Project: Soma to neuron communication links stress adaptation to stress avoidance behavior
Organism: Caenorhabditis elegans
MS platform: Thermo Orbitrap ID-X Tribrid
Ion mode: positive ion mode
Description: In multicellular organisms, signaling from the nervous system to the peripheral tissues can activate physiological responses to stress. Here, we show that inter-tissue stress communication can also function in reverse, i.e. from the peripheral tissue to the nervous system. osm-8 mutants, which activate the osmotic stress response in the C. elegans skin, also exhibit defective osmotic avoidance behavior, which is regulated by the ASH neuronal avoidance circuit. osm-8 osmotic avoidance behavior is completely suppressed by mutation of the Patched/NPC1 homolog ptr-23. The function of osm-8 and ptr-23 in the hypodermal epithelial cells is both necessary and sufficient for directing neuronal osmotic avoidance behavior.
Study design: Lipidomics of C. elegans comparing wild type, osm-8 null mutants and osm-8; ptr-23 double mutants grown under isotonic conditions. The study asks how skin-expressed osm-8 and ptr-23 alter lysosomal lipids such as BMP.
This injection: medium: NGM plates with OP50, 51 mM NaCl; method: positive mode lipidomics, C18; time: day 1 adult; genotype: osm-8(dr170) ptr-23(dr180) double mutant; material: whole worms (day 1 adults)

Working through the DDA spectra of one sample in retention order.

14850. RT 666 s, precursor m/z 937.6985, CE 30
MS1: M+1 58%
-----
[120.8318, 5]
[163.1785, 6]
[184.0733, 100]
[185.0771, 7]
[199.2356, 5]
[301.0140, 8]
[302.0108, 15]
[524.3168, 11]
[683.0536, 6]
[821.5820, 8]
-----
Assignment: Not annotated.

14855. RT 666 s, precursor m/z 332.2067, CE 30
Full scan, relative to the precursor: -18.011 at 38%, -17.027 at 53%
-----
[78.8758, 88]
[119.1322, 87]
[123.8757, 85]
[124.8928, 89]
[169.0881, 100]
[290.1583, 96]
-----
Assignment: Not annotated.

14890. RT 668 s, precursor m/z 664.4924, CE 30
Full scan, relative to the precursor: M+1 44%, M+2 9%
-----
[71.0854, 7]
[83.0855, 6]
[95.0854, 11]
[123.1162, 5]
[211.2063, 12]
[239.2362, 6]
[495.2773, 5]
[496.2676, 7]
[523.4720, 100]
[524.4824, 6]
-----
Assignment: PE 30:0, C35H70NO8P, [M+H]+; phosphatidylethanolamine by its class-specific fragments. Sum composition; the individual chains are not resolved.

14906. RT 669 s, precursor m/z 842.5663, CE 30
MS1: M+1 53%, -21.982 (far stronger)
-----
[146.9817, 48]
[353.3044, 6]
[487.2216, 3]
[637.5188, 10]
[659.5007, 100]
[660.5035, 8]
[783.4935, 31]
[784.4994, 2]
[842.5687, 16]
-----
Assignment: Likely formula C47H82NO8P ([M+Na]+, ion C47H82NNaO8P+). Confidence 0.97.

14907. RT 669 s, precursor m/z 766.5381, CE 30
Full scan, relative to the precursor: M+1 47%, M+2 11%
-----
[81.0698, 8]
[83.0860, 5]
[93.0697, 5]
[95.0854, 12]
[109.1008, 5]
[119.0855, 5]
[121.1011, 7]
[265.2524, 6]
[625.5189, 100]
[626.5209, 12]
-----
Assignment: Peaks explained: 625.5189 C41H69O4+, 95.0854 C7H11+. [M+H]+ of PE 38:5, C43H76NO8P (rule-based lipid annotation). Only the total of carbons and double bonds is known.

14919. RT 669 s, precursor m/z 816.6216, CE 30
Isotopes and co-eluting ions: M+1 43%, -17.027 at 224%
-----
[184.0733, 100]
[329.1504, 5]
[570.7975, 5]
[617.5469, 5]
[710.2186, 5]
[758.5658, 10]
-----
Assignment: Unassigned.

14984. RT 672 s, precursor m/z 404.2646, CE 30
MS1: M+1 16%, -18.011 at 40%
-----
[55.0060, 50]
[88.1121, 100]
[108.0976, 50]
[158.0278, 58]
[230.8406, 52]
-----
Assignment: Unassigned.

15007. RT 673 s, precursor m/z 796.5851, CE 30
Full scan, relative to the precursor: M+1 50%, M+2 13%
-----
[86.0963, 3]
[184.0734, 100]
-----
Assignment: Ion formula probably C45H83NO8P+.

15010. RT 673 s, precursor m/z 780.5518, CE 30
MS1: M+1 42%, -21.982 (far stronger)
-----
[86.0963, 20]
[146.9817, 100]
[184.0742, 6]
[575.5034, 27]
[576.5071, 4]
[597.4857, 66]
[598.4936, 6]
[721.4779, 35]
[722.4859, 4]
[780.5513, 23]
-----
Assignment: Fragments: 721.4779 C39H71NaO8P+, 146.9817 C2H5NaO4P+. Likely formula C42H80NO8P ([M+Na]+, ion C42H80NNaO8P+). Class: Glycerophospholipids. Confidence 0.98.

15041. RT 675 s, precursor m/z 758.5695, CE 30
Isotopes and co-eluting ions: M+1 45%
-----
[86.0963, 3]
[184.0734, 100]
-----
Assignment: [M+H]+ of PC 34:2, C42H80NO8P. Confidence 0.99.

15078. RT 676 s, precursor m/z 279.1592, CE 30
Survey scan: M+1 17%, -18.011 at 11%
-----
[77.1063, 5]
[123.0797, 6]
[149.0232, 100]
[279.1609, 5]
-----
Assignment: Assigned ions: 149.0232 C8H5O3+, 123.0797 C8H11O+. Ion formula C16H23O4+; adduct and structure open. Confidence 1.00.
Candidates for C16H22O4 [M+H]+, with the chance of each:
32% Dibutyl phthalate, CCCCOC(=O)c1ccccc1C(=O)OCCCC
4% Diisobutyl phthalate, CC(C)COC(=O)c1ccccc1C(=O)OCC(C)C
3% Octyl hydrogen phthalate, CCCCCCCCOC(=O)c1ccccc1C(=O)O
61% something else

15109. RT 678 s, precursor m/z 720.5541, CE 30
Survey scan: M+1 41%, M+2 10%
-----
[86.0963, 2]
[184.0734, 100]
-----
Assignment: [M+H]+ of PC 31:0, C39H78NO8P. Confidence 0.99.

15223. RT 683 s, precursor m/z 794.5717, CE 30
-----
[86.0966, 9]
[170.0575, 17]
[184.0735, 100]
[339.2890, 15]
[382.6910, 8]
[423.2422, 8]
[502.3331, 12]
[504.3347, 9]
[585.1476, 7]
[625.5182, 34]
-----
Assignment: No annotation.

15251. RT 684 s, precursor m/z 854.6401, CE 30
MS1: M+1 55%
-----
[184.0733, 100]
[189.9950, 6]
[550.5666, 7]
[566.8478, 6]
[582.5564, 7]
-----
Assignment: Unassigned.

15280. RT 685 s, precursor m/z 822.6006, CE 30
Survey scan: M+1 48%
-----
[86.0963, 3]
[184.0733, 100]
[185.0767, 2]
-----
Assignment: Ion formula probably C47H85NO8P+.

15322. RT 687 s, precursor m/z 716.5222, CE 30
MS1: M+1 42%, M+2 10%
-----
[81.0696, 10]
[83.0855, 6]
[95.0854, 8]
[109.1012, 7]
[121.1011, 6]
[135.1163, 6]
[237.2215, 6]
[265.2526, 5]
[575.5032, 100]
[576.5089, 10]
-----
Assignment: [M+H]+ of PE 34:2, C39H74NO8P (rule-based lipid annotation). Only the total of carbons and double bonds is known.

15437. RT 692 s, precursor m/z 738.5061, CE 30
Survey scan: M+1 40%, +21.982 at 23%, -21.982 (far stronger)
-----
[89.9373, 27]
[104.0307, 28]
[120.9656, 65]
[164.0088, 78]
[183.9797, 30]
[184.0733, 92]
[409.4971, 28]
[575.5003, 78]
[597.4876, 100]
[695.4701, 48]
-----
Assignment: Main product ions: 575.5003 C35H68NaO4+, 164.0088 C2H8NNaO4P+. Ion formula C39H74NNaO8P+; adduct and structure open. Class: Glycerophospholipids. Confidence 0.95.

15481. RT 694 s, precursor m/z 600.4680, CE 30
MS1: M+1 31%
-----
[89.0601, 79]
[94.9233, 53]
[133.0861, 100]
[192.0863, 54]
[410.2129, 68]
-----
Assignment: Ion formula C30H66NO10+; adduct and structure open. Confidence 0.95.

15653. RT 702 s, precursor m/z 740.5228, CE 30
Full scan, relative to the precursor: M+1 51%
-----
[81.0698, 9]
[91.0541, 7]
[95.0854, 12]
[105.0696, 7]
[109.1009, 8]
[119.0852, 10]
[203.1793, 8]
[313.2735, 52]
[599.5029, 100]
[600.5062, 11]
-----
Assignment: Fragment formulas: 599.5029 C39H67O4+, 313.2735 C19H37O3+, 119.0852 C9H11+, 109.1009 C8H13+, 95.0854 C7H11+, 81.0698 C6H9+. phosphatidylethanolamine; PE 36:4; C41H74NO8P; [M+H]+.

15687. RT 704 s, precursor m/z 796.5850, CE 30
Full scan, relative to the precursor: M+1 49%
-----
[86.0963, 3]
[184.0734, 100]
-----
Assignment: Ion formula probably C45H83NO8P+.

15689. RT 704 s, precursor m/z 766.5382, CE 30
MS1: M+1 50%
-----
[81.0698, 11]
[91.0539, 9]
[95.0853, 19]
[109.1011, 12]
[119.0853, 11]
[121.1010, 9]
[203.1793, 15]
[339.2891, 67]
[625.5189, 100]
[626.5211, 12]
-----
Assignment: Fragments are those of a phosphatidylethanolamine. Mass fits PE 38:5, C43H76NO8P, as [M+H]+. Only the total of carbons and double bonds is known.

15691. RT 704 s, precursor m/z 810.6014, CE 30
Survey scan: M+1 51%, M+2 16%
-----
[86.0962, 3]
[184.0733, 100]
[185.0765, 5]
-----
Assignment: Likely formula C46H84NO8P ([M+H]+, ion C46H85NO8P+). Confidence 0.92.

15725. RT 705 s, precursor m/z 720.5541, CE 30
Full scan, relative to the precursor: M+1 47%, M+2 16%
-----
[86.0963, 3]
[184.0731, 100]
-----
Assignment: [M+H]+ of PC 31:0, C39H78NO8P. Confidence 0.99.

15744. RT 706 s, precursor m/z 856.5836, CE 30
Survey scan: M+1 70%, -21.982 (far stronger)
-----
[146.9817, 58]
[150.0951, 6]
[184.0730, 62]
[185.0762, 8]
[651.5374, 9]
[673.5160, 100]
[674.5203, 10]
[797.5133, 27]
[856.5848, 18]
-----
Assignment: Likely formula C48H84NO8P ([M+Na]+, ion C48H84NNaO8P+). Class: Glycerophospholipids. Confidence 0.91.

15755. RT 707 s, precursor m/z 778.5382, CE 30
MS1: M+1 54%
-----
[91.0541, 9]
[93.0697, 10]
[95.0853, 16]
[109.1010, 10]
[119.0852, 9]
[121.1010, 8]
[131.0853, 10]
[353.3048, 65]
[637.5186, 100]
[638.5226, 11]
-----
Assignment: Ion formula C44H77NO8P+; adduct and structure open. Confidence 1.00.

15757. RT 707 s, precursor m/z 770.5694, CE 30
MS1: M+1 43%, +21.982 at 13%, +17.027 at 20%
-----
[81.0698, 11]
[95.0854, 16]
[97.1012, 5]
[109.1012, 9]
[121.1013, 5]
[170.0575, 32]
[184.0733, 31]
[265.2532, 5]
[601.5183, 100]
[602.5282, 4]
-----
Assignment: Fragment formulas: 601.5183 C39H69O4+, 184.0733 C5H15NO4P+, 170.0575 C4H13NO4P+, 95.0854 C7H11+. [M+H]+ of PE 38:3, C43H80NO8P. Confidence 0.99.

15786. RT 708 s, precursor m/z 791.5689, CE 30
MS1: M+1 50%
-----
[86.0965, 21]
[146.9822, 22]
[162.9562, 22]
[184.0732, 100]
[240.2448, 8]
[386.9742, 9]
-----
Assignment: No annotation.

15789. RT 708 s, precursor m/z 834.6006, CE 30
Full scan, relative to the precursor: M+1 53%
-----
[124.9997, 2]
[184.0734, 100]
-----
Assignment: Likely formula C48H84NO8P ([M+H]+, ion C48H85NO8P+). Confidence 0.99.

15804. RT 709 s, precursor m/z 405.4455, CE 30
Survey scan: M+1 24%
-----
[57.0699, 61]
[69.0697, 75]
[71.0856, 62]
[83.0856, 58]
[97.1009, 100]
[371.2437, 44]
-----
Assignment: Level 4: C29H57+.

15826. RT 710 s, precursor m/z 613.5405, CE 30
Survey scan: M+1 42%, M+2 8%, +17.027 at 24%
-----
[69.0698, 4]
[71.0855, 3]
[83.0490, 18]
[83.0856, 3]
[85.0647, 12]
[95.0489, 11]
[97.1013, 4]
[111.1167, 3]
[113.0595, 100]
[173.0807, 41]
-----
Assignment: Likely formula C37H72O6 ([M+H]+, ion C37H73O6+). Confidence 0.84.
Candidates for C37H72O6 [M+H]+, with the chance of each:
10% CC(=O)OC1CC(O)C(OC(C)CCCCCCCCCCCCCCCCCCCCCCCCCC(C)O)OC1C (in silico)
90% something else

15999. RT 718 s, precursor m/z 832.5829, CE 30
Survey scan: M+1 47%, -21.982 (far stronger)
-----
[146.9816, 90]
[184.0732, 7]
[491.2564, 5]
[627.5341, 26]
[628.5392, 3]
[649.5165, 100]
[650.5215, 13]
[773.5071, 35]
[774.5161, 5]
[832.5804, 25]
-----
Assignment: Likely formula C46H84NO8P ([M+Na]+, ion C46H84NNaO8P+). Confidence 0.94.

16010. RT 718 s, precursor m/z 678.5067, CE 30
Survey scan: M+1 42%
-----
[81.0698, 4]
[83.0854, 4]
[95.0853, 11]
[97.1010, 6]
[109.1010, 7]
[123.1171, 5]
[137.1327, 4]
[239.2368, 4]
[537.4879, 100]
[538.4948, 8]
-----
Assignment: Main product ions: 537.4879 C34H65O4+, 109.1010 C8H13+, 95.0853 C7H11+. PE 31:0, C36H72NO8P, [M+H]+; phosphatidylethanolamine by its class-specific fragments.

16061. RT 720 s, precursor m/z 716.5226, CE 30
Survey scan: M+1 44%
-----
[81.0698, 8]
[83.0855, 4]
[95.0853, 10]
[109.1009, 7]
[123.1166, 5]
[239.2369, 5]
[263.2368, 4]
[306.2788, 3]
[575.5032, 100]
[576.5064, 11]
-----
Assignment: Lipid: PE 34:2 (C39H74NO8P, [M+H]+).

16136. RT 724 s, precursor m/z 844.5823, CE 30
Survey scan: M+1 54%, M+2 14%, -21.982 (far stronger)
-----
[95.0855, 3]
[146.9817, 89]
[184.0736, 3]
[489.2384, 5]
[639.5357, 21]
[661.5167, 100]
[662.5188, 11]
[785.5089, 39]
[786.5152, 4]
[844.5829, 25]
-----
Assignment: Peaks explained: 785.5089 C44H75NaO8P+, 146.9817 C2H5NaO4P+. Likely formula C47H84NO8P ([M+Na]+, ion C47H84NNaO8P+). Confidence 0.98.

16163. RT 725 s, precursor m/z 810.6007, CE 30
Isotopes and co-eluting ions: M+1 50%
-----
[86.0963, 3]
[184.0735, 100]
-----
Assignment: [M+H]+ of PC 38:4, C46H84NO8P. Confidence 0.98.

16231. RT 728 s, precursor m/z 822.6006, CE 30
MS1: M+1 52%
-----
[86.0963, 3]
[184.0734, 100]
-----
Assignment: Ion formula probably C47H85NO8P+.

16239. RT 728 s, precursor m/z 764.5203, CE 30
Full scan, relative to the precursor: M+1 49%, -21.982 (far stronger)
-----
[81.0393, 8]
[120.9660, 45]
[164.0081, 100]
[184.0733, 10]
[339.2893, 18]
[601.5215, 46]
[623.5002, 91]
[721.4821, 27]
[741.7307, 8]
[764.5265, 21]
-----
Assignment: Ion formula C41H76NNaO8P+; adduct and structure open. Class: Glycerophospholipids. Confidence 0.98.

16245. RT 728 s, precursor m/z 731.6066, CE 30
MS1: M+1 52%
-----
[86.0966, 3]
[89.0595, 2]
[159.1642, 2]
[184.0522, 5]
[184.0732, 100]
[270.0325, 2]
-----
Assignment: [M+H]+ of SM 36:1;O2, C41H83N2O6P (rule-based lipid annotation). Only the total of carbons and double bonds is known.
